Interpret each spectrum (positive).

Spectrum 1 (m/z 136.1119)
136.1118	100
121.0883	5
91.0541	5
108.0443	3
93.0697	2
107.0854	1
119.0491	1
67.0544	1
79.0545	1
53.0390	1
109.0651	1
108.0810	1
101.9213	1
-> Peaks explained: 107.0854 C8H11+, 93.0697 C7H9+, 91.0541 C7H7+. The ion is C9H14N+. Elutes at 198 s.

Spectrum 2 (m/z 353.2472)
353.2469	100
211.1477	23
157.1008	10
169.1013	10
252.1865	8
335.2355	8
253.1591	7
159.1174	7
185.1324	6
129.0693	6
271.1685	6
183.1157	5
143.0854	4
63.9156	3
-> Peaks explained: 211.1477 C16H19+, 169.1013 C13H13+, 157.1008 C12H13+. Best ion formula, uncertain: C24H33O2+. Likely class: Steroids and steroid derivatives. Elutes at 215 s.

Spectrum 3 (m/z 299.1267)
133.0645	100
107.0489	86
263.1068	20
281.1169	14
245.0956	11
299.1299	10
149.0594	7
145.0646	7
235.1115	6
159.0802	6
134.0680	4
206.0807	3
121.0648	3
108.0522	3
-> Neutral formula C18H18O4 ([M+H]+); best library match Enterolactone, SMILES O=C1OCC(Cc2cccc(O)c2)C1Cc1cccc(O)c1. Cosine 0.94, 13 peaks. Elutes at 216 s.

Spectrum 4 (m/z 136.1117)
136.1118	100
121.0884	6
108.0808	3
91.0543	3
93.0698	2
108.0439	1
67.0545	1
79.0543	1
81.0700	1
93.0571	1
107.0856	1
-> Fragment formulas: 108.0808 C7H10N+, 93.0698 C7H9+, 91.0543 C7H7+. The ion is C9H14N+. Elutes at 220 s.

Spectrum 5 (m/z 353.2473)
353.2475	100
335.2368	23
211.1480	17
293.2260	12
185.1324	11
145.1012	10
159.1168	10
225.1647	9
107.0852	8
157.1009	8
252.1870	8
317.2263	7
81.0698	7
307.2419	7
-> The ion is C24H33O2+. Elutes at 225 s.

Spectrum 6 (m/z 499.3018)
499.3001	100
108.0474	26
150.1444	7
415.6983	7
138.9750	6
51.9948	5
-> No annotation. Elutes at 239 s.

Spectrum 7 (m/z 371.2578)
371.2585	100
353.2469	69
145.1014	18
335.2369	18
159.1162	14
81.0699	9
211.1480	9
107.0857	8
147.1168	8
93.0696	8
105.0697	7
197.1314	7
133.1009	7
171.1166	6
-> Fragments: 353.2469 C24H33O2+, 335.2369 C24H31O+, 159.1162 C12H15+, 145.1014 C11H13+. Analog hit: Deoxycholic acid | CC(CCC(=O)O)C1CCC2C3CCC4CC(O)CCC4(C)C3CC(O)C12C | [M+H-H2O]+ | delta -4.0313 | -H4. Ion formula C24H35O3+. The link is tentative. Elutes at 242 s.

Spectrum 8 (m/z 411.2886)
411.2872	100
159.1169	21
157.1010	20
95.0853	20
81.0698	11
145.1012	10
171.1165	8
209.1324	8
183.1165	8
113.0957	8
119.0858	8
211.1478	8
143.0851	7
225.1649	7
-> The ion is C27H39O3+. Likely class: Steroids and steroid derivatives. Elutes at 246 s.

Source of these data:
Sample origin: Rattus
Mass spectrometer: Q Exactive
Study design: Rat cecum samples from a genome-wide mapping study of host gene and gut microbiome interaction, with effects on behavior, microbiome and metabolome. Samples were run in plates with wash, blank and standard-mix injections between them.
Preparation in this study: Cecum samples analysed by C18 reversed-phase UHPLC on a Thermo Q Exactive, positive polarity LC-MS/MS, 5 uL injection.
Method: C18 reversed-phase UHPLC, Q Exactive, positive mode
Material: cecum
Dataset: SEED - Rat Cecum
MassIVE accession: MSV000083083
